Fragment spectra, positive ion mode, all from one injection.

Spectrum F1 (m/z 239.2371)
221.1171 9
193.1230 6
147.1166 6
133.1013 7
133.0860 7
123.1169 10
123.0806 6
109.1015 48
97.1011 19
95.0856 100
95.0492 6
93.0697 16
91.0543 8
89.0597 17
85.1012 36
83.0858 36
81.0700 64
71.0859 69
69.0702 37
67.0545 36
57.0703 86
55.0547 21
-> Composition C16H31O+; not identified further. It comes off at 15 s.
Peak formulas, by exact mass: 55.0547 C4H7+ (loss of C12H24O) | 57.0703 C4H9+ (loss of C12H22O) | 67.0545 C5H7+ (loss of C11H24O) | 69.0702 C5H9+ (loss of C11H22O) | 71.0859 C5H11+ (loss of C11H20O) | 81.0700 C6H9+ (loss of C10H22O) | 83.0858 C6H11+ (loss of C10H20O) | 85.1012 C6H13+ (loss of C10H18O) | 93.0697 C7H9+ (loss of C9H22O) | 95.0856 C7H11+ (loss of C9H20O) | 97.1011 C7H13+ (loss of C9H18O) | 109.1015 C8H13+ (loss of C8H18O) | 123.1169 C9H15+ (loss of C7H16O)

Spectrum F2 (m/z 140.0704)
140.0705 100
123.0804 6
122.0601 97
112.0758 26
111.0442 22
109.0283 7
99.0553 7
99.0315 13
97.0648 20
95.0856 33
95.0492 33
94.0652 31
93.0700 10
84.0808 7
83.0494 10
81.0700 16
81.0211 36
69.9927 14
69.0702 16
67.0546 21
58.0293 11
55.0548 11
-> Composition C7H10NO2+; not identified further. It comes off at 27 s.
Peak formulas, by exact mass: 55.0548 C4H7+ (loss of C3H3NO2) | 58.0293 C2H4NO+ (loss of C5H6O) | 67.0546 C5H7+ (loss of C2H3NO2) | 69.0702 C5H9+ (loss of C2HNO2) | 69.9927 C2NO2+ (loss of C5H10) | 81.0211 C4H3NO+• | 81.0700 C6H9+ (loss of CHNO2) | 83.0494 C5H7O+ (loss of C2H3NO) | 84.0808 C5H10N+ (loss of C2O2) | 94.0652 C6H8N+ (loss of CH2O2) | 95.0492 C6H7O+ (loss of CH3NO) | 97.0648 C6H9O+ (loss of HNCO) | 109.0283 C6H5O2+ (loss of CH5N) | 111.0442 C6H7O2+ (loss of CH3N) | 112.0758 C6H10NO+ (loss of CO) | 122.0601 C7H8NO+ (loss of H2O) | 140.0705 precursor

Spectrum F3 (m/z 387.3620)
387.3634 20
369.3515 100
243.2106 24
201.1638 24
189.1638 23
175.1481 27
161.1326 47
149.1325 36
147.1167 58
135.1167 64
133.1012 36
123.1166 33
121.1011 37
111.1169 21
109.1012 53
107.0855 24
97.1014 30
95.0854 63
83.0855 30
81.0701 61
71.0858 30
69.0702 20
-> Ion C27H47O+, likely [M+H]+ of C27H46O; structure open. It comes off at 14 s.
Candidates for C27H46O [M+H]+, with the chance of each: Cholestan-3-One, CC(C)CCCC(C)C1CCC2C3CCC4CC(=O)CCC4(C)C3CCC12C, p=0.17 | CC(C)CCCC(C)C1CCC2C3CCC4CC(O)CCC45CC35CCC12C, p=0.05 | not listed, p=0.78
Peak formulas, by exact mass: 69.0702 C5H9+ | 71.0858 C5H11+ | 81.0701 C6H9+ | 83.0855 C6H11+ | 95.0854 C7H11+ | 97.1014 C7H13+ | 107.0855 C8H11+ | 109.1012 C8H13+ | 111.1169 C8H15+ | 123.1166 C9H15+ | 133.1012 C10H13+ | 135.1167 C10H15+ | 147.1167 C11H15+ | 149.1325 C11H17+ | 161.1326 C12H17+ | 175.1481 C13H19+ | 189.1638 C14H21+ (loss of C13H26O) | 201.1638 C15H21+ (loss of C12H26O) | 243.2106 C18H27+ (loss of C9H20O) | 369.3515 C27H45+ (loss of H2O) | 387.3634 precursor

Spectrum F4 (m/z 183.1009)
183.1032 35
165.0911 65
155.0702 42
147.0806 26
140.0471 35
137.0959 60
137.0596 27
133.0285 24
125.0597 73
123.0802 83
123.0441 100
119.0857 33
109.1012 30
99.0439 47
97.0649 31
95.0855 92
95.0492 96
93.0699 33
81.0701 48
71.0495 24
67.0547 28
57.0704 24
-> Composition C10H15O3+; not identified further. It comes off at 18 s.
Peak formulas, by exact mass: 57.0704 C4H9+ (loss of C6H6O3) | 67.0547 C5H7+ (loss of C5H8O3) | 71.0495 C4H7O+ (loss of C6H8O2) | 81.0701 C6H9+ (loss of C4H6O3) | 93.0699 C7H9+ (loss of C3H6O3) | 95.0492 C6H7O+ (loss of C4H8O2) | 95.0855 C7H11+ (loss of C3H4O3) | 97.0649 C6H9O+ (loss of C4H6O2) | 99.0439 C5H7O2+ (loss of C5H8O) | 109.1012 C8H13+ (loss of C2H2O3) | 119.0857 C9H11+ (loss of CH2O2 + H2O) | 123.0441 C7H7O2+ (loss of C3H8O) | 123.0802 C8H11O+ (loss of C2H4O2) | 125.0597 C7H9O2+ (loss of C3H6O) | 137.0596 C8H9O2+ (loss of C2H6O) | 137.0959 C9H13O+ (loss of CH2O2) | 140.0471 C7H8O3+• | 147.0806 C10H11O+ (loss of 2 H2O) | 155.0702 C8H11O3+ (loss of C2H4) | 165.0911 C10H13O2+ (loss of H2O) | 183.1032 precursor

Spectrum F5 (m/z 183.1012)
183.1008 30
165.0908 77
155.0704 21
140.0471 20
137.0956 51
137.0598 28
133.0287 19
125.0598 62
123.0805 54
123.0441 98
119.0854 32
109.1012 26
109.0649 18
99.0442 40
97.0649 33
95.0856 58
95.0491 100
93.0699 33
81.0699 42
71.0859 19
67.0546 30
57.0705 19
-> Composition C10H15O3+; not identified further. It comes off at 31 s.
Peak formulas, by exact mass: 57.0705 C4H9+ (loss of C6H6O3) | 67.0546 C5H7+ (loss of C5H8O3) | 71.0859 C5H11+ (loss of C5H4O3) | 81.0699 C6H9+ (loss of C4H6O3) | 93.0699 C7H9+ (loss of C3H6O3) | 95.0491 C6H7O+ (loss of C4H8O2) | 95.0856 C7H11+ (loss of C3H4O3) | 97.0649 C6H9O+ (loss of C4H6O2) | 99.0442 C5H7O2+ (loss of C5H8O) | 109.0649 C7H9O+ (loss of C3H6O2) | 109.1012 C8H13+ (loss of C2H2O3) | 119.0854 C9H11+ (loss of CH2O2 + H2O) | 123.0441 C7H7O2+ (loss of C3H8O) | 123.0805 C8H11O+ (loss of C2H4O2) | 125.0598 C7H9O2+ (loss of C3H6O) | 137.0598 C8H9O2+ (loss of C2H6O) | 137.0956 C9H13O+ (loss of CH2O2) | 140.0471 C7H8O3+• | 155.0704 C8H11O3+ (loss of C2H4) | 165.0908 C10H13O2+ (loss of H2O) | 183.1008 precursor

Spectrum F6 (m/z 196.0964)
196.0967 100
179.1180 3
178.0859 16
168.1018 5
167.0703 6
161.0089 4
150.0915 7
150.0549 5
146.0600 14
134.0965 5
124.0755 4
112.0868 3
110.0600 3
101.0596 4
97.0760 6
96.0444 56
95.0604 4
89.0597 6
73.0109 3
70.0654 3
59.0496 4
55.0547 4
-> Composition C10H14NO3+; not identified further. It comes off at 36 s.
Peak formulas, by exact mass: 55.0547 C4H7+ (loss of C6H7NO3) | 59.0496 C3H7O+ (loss of C7H7NO2) | 70.0654 C4H8N+ (loss of C6H6O3) | 89.0597 C4H9O2+ (loss of C6H5NO) | 96.0444 C5H6NO+ (loss of C5H8O2) | 101.0596 C5H9O2+ (loss of C5H5NO) | 110.0600 C6H8NO+ (loss of C4H6O2) | 124.0755 C7H10NO+ (loss of C3H4O2) | 134.0965 C9H12N+ (loss of CH2O3) | 146.0600 C9H8NO+ (loss of CH6O2) | 150.0549 C8H8NO2+ (loss of C2H6O) | 150.0915 C9H12NO+ (loss of CH2O2) | 167.0703 C9H11O3+ (loss of CH3N) | 168.1018 C9H14NO2+ (loss of CO) | 178.0859 C10H12NO2+ (loss of H2O) | 196.0967 precursor

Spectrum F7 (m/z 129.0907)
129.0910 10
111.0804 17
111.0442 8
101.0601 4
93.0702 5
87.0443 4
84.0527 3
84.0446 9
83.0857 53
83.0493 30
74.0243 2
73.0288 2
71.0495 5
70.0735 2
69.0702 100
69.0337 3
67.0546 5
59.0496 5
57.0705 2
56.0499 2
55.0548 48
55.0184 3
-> Ion C7H13O2+, likely [M+H]+ of C7H12O2; structure open. It comes off at 19 s.
Peak formulas, by exact mass: 55.0548 C4H7+ (loss of C3H6O2) | 59.0496 C3H7O+ (loss of C4H6O) | 67.0546 C5H7+ (loss of C2H6O2) | 69.0702 C5H9+ (loss of C2H4O2) | 71.0495 C4H7O+ (loss of C3H6O) | 83.0493 C5H7O+ (loss of C2H6O) | 83.0857 C6H11+ (loss of CH2O2) | 93.0702 C7H9+ (loss of 2 H2O) | 101.0601 C5H9O2+ (loss of C2H4) | 111.0804 C7H11O+ (loss of H2O) | 129.0910 precursor

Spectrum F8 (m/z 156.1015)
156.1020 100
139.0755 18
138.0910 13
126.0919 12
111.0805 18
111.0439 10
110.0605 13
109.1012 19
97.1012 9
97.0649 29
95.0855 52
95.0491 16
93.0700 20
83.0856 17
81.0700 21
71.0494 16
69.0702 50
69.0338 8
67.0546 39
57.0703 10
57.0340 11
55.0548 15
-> Composition C8H14NO2+; not identified further. It comes off at 25 s.
Peak formulas, by exact mass: 55.0548 C4H7+ (loss of C4H7NO2) | 57.0340 C3H5O+ (loss of C5H9NO) | 57.0703 C4H9+ (loss of C4H5NO2) | 67.0546 C5H7+ (loss of C3H7NO2) | 69.0338 C4H5O+ (loss of C4H9NO) | 69.0702 C5H9+ (loss of C3H5NO2) | 71.0494 C4H7O+ (loss of C4H7NO) | 81.0700 C6H9+ (loss of C2H5NO2) | 83.0856 C6H11+ (loss of C2H3NO2) | 93.0700 C7H9+ (loss of CH5NO2) | 95.0491 C6H7O+ (loss of C2H7NO) | 95.0855 C7H11+ (loss of CH3NO2) | 97.0649 C6H9O+ (loss of C2H5NO) | 97.1012 C7H13+ (loss of CHNO2) | 110.0605 C6H8NO+ (loss of C2H6O) | 111.0439 C6H7O2+ (loss of C2H7N) | 111.0805 C7H11O+ (loss of CH3NO) | 126.0919 C7H12NO+ (loss of CH2O) | 138.0910 C8H12NO+ (loss of H2O) | 139.0755 C8H11O2+ (loss of NH3) | 156.1020 precursor

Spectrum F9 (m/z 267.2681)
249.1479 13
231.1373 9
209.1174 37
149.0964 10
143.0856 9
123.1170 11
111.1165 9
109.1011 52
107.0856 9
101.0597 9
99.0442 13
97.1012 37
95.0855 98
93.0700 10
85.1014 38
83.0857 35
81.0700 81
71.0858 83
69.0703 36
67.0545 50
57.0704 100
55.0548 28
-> Composition C18H35O+; not identified further. It comes off at 28 s.
Peak formulas, by exact mass: 55.0548 C4H7+ | 57.0704 C4H9+ | 67.0545 C5H7+ | 69.0703 C5H9+ (loss of C13H26O) | 71.0858 C5H11+ (loss of C13H24O) | 81.0700 C6H9+ (loss of C12H26O) | 83.0857 C6H11+ (loss of C12H24O) | 85.1014 C6H13+ (loss of C12H22O) | 93.0700 C7H9+ (loss of C11H26O) | 95.0855 C7H11+ (loss of C11H24O) | 97.1012 C7H13+ (loss of C11H22O) | 107.0856 C8H11+ (loss of C10H24O) | 109.1011 C8H13+ (loss of C10H22O) | 111.1165 C8H15+ (loss of C10H20O) | 123.1170 C9H15+ (loss of C9H20O)

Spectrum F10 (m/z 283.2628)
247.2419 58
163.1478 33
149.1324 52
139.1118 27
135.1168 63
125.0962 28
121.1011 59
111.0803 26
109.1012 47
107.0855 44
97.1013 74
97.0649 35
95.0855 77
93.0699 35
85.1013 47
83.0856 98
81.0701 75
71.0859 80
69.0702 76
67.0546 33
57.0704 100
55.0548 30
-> Composition C18H35O2+; not identified further. It comes off at 4 s.
Peak formulas, by exact mass: 55.0548 C4H7+ | 57.0704 C4H9+ | 67.0546 C5H7+ | 69.0702 C5H9+ | 71.0859 C5H11+ | 81.0701 C6H9+ | 83.0856 C6H11+ | 85.1013 C6H13+ (loss of C12H22O2) | 93.0699 C7H9+ (loss of C11H26O2) | 95.0855 C7H11+ (loss of C11H24O2) | 97.0649 C6H9O+ (loss of C12H26O) | 97.1013 C7H13+ (loss of C11H22O2) | 107.0855 C8H11+ (loss of C10H24O2) | 109.1012 C8H13+ (loss of C10H22O2) | 111.0803 C7H11O+ (loss of C11H24O) | 125.0962 C8H13O+ (loss of C10H22O) | 135.1168 C10H15+ (loss of C8H20O2) | 139.1118 C9H15O+ (loss of C9H20O) | 149.1324 C11H17+ (loss of C7H18O2) | 247.2419 C18H31+ (loss of 2 H2O)

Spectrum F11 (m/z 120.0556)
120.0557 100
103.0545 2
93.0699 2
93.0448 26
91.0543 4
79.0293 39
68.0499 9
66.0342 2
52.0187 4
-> Composition C6H6N3+; not identified further. It comes off at 3 s.
Peak formulas, by exact mass: 52.0187 C3H2N+ (loss of C3H4N2) | 66.0342 C4H4N+ (loss of C2H2N2) | 79.0293 C4H3N2+ (loss of C2H3N) | 93.0448 C5H5N2+ (loss of HCN) | 120.0557 precursor

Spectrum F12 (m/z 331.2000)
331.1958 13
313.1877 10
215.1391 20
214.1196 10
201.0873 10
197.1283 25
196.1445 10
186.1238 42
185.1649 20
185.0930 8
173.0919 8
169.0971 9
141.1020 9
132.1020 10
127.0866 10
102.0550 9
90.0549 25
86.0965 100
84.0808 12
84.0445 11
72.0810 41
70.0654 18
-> Ion C14H27N4O5+, likely [M+H]+ of C14H26N4O5; structure open. It comes off at 42 s.
Peak formulas, by exact mass: 70.0654 C4H8N+ | 72.0810 C4H10N+ | 84.0445 C4H6NO+ | 84.0808 C5H10N+ | 86.0965 C5H12N+ | 90.0549 C3H8NO2+ | 102.0550 C4H8NO2+ | 127.0866 C6H11N2O+ | 132.1020 C6H14NO2+ (loss of C8H13N3O3) | 141.1020 C7H13N2O+ (loss of C7H14N2O4) | 169.0971 C8H13N2O2+ (loss of C6H14N2O3) | 173.0919 C7H13N2O3+ (loss of C7H14N2O2) | 185.0930 C8H13N2O3+ (loss of C6H14N2O2) | 185.1649 C10H21N2O+ (loss of C4H6N2O4) | 186.1238 C8H16N3O2+ (loss of C6H11NO3) | 196.1445 C10H18N3O+ (loss of C4H9NO4) | 197.1283 C10H17N2O2+ (loss of C4H10N2O3) | 201.0873 C8H13N2O4+ (loss of C6H14N2O) | 214.1196 C9H16N3O3+ (loss of C5H11NO2) | 215.1391 C10H19N2O3+ (loss of C4H8N2O2) | 313.1877 C14H25N4O4+ (loss of H2O) | 331.1958 precursor

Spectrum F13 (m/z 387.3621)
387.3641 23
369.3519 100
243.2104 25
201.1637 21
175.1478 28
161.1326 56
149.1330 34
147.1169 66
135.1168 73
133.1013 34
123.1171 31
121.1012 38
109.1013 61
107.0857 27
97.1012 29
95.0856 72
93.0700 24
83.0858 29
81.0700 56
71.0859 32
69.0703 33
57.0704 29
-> Ion C27H47O+, likely [M+H]+ of C27H46O; structure open. It comes off at 3 s.
Candidates for C27H46O [M+H]+, with the chance of each: Cholestan-3-One, CC(C)CCCC(C)C1CCC2C3CCC4CC(=O)CCC4(C)C3CCC12C, p=0.17 | CC(C)CCCC(C)C1CCC2C3CCC4CC(O)CCC45CC35CCC12C, p=0.05 | not listed, p=0.78
Peak formulas, by exact mass: 57.0704 C4H9+ | 69.0703 C5H9+ | 71.0859 C5H11+ | 81.0700 C6H9+ | 83.0858 C6H11+ | 93.0700 C7H9+ | 95.0856 C7H11+ | 97.1012 C7H13+ | 107.0857 C8H11+ | 109.1013 C8H13+ | 123.1171 C9H15+ | 133.1013 C10H13+ | 135.1168 C10H15+ | 147.1169 C11H15+ | 149.1330 C11H17+ | 161.1326 C12H17+ | 175.1478 C13H19+ | 201.1637 C15H21+ (loss of C12H26O) | 243.2104 C18H27+ (loss of C9H20O) | 369.3519 C27H45+ (loss of H2O) | 387.3641 precursor

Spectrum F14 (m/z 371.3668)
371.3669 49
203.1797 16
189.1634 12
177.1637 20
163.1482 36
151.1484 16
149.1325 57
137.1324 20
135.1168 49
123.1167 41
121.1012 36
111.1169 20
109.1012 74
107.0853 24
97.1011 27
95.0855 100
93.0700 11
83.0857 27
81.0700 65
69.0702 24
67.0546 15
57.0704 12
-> Composition C27H47+; not identified further. It comes off at 14 s.
Peak formulas, by exact mass: 57.0704 C4H9+ | 67.0546 C5H7+ | 69.0702 C5H9+ | 81.0700 C6H9+ | 83.0857 C6H11+ | 93.0700 C7H9+ | 95.0855 C7H11+ | 97.1011 C7H13+ | 107.0853 C8H11+ | 109.1012 C8H13+ | 111.1169 C8H15+ | 123.1167 C9H15+ | 135.1168 C10H15+ | 137.1324 C10H17+ | 149.1325 C11H17+ | 151.1484 C11H19+ | 163.1482 C12H19+ | 177.1637 C13H21+ (loss of C14H26) | 189.1634 C14H21+ (loss of C13H26) | 203.1797 C15H23+ (loss of C12H24) | 371.3669 precursor

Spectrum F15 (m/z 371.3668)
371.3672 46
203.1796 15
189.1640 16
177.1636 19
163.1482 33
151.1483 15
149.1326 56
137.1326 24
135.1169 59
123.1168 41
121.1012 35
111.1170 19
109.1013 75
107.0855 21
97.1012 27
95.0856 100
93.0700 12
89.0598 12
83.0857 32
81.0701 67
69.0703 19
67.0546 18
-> Composition C27H47+; not identified further. Likely class: Steroids and steroid derivatives. It comes off at 3 s.
Peak formulas, by exact mass: 67.0546 C5H7+ | 69.0703 C5H9+ | 81.0701 C6H9+ | 83.0857 C6H11+ | 93.0700 C7H9+ | 95.0856 C7H11+ | 97.1012 C7H13+ | 107.0855 C8H11+ | 109.1013 C8H13+ | 111.1170 C8H15+ | 123.1168 C9H15+ | 135.1169 C10H15+ | 137.1326 C10H17+ | 149.1326 C11H17+ | 151.1483 C11H19+ | 163.1482 C12H19+ | 177.1636 C13H21+ (loss of C14H26) | 189.1640 C14H21+ (loss of C13H26) | 203.1796 C15H23+ (loss of C12H24) | 371.3672 precursor

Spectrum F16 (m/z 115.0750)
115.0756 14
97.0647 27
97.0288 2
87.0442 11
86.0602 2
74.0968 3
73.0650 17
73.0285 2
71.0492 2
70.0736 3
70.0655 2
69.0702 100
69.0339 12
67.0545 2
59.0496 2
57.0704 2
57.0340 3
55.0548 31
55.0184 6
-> Ion C6H11O2+, likely [M+H]+ of C6H10O2; structure open. It comes off at 20 s.
Peak formulas, by exact mass: 55.0184 C3H3O+ (loss of C3H8O) | 55.0548 C4H7+ (loss of C2H4O2) | 69.0339 C4H5O+ (loss of C2H6O) | 69.0702 C5H9+ (loss of CH2O2) | 73.0650 C4H9O+ (loss of C2H2O) | 87.0442 C4H7O2+ (loss of C2H4) | 97.0647 C6H9O+ (loss of H2O) | 115.0756 precursor

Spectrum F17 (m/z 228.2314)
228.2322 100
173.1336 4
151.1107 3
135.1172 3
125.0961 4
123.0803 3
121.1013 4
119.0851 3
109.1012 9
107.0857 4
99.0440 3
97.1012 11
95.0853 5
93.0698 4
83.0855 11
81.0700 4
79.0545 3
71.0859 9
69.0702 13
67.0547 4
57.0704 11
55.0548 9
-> Composition C14H30NO+; not identified further. It comes off at 28 s.
Peak formulas, by exact mass: 55.0548 C4H7+ (loss of C10H23NO) | 57.0704 C4H9+ (loss of C10H21NO) | 67.0547 C5H7+ (loss of C9H23NO) | 69.0702 C5H9+ (loss of C9H21NO) | 71.0859 C5H11+ (loss of C9H19NO) | 79.0545 C6H7+ (loss of C8H23NO) | 81.0700 C6H9+ (loss of C8H21NO) | 83.0855 C6H11+ (loss of C8H19NO) | 93.0698 C7H9+ (loss of C7H21NO) | 95.0853 C7H11+ (loss of C7H19NO) | 97.1012 C7H13+ (loss of C7H17NO) | 107.0857 C8H11+ (loss of C6H19NO) | 109.1012 C8H13+ (loss of C6H17NO) | 125.0961 C8H13O+ (loss of C6H17N) | 228.2322 precursor

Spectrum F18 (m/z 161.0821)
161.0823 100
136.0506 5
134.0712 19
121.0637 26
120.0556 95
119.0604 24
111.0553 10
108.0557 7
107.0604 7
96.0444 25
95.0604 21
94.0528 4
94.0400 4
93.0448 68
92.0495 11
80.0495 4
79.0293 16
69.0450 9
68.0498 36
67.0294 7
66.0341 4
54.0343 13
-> Composition C8H9N4+; not identified further. It comes off at 13 s.
Peak formulas, by exact mass: 54.0343 C3H4N+ (loss of C5H5N3) | 66.0341 C4H4N+ (loss of C4H5N3) | 67.0294 C3H3N2+ (loss of C5H6N2) | 68.0498 C4H6N+ (loss of C4H3N3) | 69.0450 C3H5N2+ (loss of C5H4N2) | 79.0293 C4H3N2+ (loss of C4H6N2) | 80.0495 C5H6N+ (loss of C3H3N3) | 92.0495 C6H6N+ (loss of C2H3N3) | 93.0448 C5H5N2+ (loss of C3H4N2) | 94.0400 C4H4N3+ (loss of C4H5N) | 95.0604 C5H7N2+ (loss of C3H2N2) | 107.0604 C6H7N2+ (loss of C2H2N2) | 108.0557 C5H6N3+ (loss of C3H3N) | 119.0604 C7H7N2+ (loss of CH2N2) | 120.0556 C6H6N3+ (loss of C2H3N) | 121.0637 C6H7N3+• | 134.0712 C7H8N3+ (loss of HCN) | 161.0823 precursor

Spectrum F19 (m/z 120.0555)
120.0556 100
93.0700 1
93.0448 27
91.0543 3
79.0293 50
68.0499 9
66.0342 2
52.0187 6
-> Composition C6H6N3+; not identified further. It comes off at 14 s.
Peak formulas, by exact mass: 52.0187 C3H2N+ (loss of C3H4N2) | 66.0342 C4H4N+ (loss of C2H2N2) | 79.0293 C4H3N2+ (loss of C2H3N) | 93.0448 C5H5N2+ (loss of HCN) | 120.0556 precursor

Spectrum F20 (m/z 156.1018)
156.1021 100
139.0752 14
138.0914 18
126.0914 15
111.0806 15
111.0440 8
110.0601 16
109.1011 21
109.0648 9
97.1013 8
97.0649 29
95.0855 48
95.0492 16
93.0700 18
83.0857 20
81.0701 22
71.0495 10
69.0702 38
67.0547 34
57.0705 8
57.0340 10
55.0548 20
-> Composition C8H14NO2+; not identified further. It comes off at 4 s.
Peak formulas, by exact mass: 55.0548 C4H7+ (loss of C4H7NO2) | 57.0340 C3H5O+ (loss of C5H9NO) | 57.0705 C4H9+ (loss of C4H5NO2) | 67.0547 C5H7+ (loss of C3H7NO2) | 69.0702 C5H9+ (loss of C3H5NO2) | 71.0495 C4H7O+ (loss of C4H7NO) | 81.0701 C6H9+ (loss of C2H5NO2) | 83.0857 C6H11+ (loss of C2H3NO2) | 93.0700 C7H9+ (loss of CH5NO2) | 95.0492 C6H7O+ (loss of C2H7NO) | 95.0855 C7H11+ (loss of CH3NO2) | 97.0649 C6H9O+ (loss of C2H5NO) | 97.1013 C7H13+ (loss of CHNO2) | 109.0648 C7H9O+ (loss of CH5NO) | 110.0601 C6H8NO+ (loss of C2H6O) | 111.0440 C6H7O2+ (loss of C2H7N) | 111.0806 C7H11O+ (loss of CH3NO) | 126.0914 C7H12NO+ (loss of CH2O) | 138.0914 C8H12NO+ (loss of H2O) | 139.0752 C8H11O2+ (loss of NH3) | 156.1021 precursor

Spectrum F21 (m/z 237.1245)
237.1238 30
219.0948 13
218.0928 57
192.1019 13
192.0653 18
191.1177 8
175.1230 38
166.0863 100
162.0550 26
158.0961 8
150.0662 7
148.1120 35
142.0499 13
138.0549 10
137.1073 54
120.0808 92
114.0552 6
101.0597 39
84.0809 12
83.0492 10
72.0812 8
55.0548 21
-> Ion C12H17N2O3+, likely [M+H]+ of C12H16N2O3; structure open. Likely class: Carboxylic acids and derivatives. It comes off at 51 s.
Candidates for C12H16N2O3 [M+H]+, with the chance of each: Ala-phe, CC(N)C(=O)NC(Cc1ccccc1)C(=O)O, p=0.15 | beta-Ala-Phe, NCCC(=O)NC(Cc1ccccc1)C(=O)O, p=0.04 | not listed, p=0.81
Peak formulas, by exact mass: 55.0548 C4H7+ (loss of C8H10N2O3) | 72.0812 C4H10N+ (loss of C8H7NO3) | 83.0492 C5H7O+ (loss of C7H10N2O2) | 84.0809 C5H10N+ (loss of C7H7NO3) | 101.0597 C5H9O2+ (loss of C7H8N2O) | 114.0552 C5H8NO2+ (loss of C7H9NO) | 120.0808 C8H10N+ (loss of C4H7NO3) | 137.1073 C8H13N2+ (loss of C4H4O3) | 138.0549 C7H8NO2+ (loss of C5H9NO) | 142.0499 C6H8NO3+ (loss of C6H9N) | 148.1120 C10H14N+ (loss of C2H3NO3) | 158.0961 C11H12N+ (loss of CH5NO3) | 162.0550 C9H8NO2+ (loss of C3H9NO) | 166.0863 C9H12NO2+ (loss of C3H5NO) | 175.1230 C11H15N2+ (loss of CH2O3) | 191.1177 C11H15N2O+ (loss of CH2O2) | 192.0653 C10H10NO3+ (loss of C2H7N) | 192.1019 C11H14NO2+ (loss of CH3NO) | 237.1238 precursor

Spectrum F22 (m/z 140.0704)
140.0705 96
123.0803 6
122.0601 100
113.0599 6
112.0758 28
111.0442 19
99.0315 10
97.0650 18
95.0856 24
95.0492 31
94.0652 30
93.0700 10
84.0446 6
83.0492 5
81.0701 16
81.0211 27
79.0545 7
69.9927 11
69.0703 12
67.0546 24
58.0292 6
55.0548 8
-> Composition C7H10NO2+; not identified further. It comes off at 5 s.
Peak formulas, by exact mass: 55.0548 C4H7+ (loss of C3H3NO2) | 58.0292 C2H4NO+ (loss of C5H6O) | 67.0546 C5H7+ (loss of C2H3NO2) | 69.0703 C5H9+ (loss of C2HNO2) | 69.9927 C2NO2+ (loss of C5H10) | 79.0545 C6H7+ (loss of CH3NO2) | 81.0211 C4H3NO+• | 81.0701 C6H9+ (loss of CHNO2) | 83.0492 C5H7O+ (loss of C2H3NO) | 84.0446 C4H6NO+ (loss of C3H4O) | 94.0652 C6H8N+ (loss of CH2O2) | 95.0492 C6H7O+ (loss of CH3NO) | 97.0650 C6H9O+ (loss of HNCO) | 111.0442 C6H7O2+ (loss of CH3N) | 112.0758 C6H10NO+ (loss of CO) | 113.0599 C6H9O2+ (loss of HCN) | 122.0601 C7H8NO+ (loss of H2O) | 140.0705 precursor

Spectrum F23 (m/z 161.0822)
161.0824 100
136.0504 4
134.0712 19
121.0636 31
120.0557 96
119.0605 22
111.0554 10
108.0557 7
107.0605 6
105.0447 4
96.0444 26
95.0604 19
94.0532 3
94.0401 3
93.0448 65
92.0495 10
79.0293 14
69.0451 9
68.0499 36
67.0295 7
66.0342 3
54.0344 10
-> Composition C8H9N4+; not identified further. It comes off at 2 s.
Peak formulas, by exact mass: 54.0344 C3H4N+ (loss of C5H5N3) | 67.0295 C3H3N2+ (loss of C5H6N2) | 68.0499 C4H6N+ (loss of C4H3N3) | 69.0451 C3H5N2+ (loss of C5H4N2) | 79.0293 C4H3N2+ (loss of C4H6N2) | 92.0495 C6H6N+ (loss of C2H3N3) | 93.0448 C5H5N2+ (loss of C3H4N2) | 95.0604 C5H7N2+ (loss of C3H2N2) | 107.0605 C6H7N2+ (loss of C2H2N2) | 108.0557 C5H6N3+ (loss of C3H3N) | 119.0605 C7H7N2+ (loss of CH2N2) | 120.0557 C6H6N3+ (loss of C2H3N) | 121.0636 C6H7N3+• | 134.0712 C7H8N3+ (loss of HCN) | 161.0824 precursor

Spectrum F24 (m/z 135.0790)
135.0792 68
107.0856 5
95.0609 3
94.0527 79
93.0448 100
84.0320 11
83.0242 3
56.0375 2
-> No annotation. It comes off at 3 s.

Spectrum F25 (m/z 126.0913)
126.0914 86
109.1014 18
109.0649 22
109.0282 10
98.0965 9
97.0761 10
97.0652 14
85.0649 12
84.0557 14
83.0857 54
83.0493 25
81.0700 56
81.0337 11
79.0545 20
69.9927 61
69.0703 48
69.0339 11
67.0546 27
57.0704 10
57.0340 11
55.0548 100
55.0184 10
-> Composition C7H12NO+; not identified further. It comes off at 8 s.
Peak formulas, by exact mass: 55.0184 C3H3O+ (loss of C4H9N) | 55.0548 C4H7+ (loss of C3H5NO) | 57.0340 C3H5O+ (loss of C4H7N) | 57.0704 C4H9+ (loss of C3H3NO) | 67.0546 C5H7+ (loss of C2H5NO) | 69.0339 C4H5O+ (loss of C3H7N) | 69.0703 C5H9+ (loss of C2H3NO) | 79.0545 C6H7+ (loss of CH5NO) | 81.0337 C5H5O+ (loss of C2H7N) | 81.0700 C6H9+ (loss of CH3NO) | 83.0493 C5H7O+ (loss of C2H5N) | 83.0857 C6H11+ (loss of HNCO) | 85.0649 C5H9O+ (loss of C2H3N) | 97.0652 C6H9O+ (loss of CH3N) | 98.0965 C6H12N+ (loss of CO) | 109.0649 C7H9O+ (loss of NH3) | 126.0914 precursor

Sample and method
Species: Homo sapiens
MS platform: Q Exactive
Study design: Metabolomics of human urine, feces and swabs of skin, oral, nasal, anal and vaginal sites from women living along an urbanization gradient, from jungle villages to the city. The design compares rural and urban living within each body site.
Sample metadata: method: C18 positive ESI, Q Exactive; extract: ethanol-water (9:1); material: feces; clinical group: healthy
Project: Amerindians UrbanizationGradient
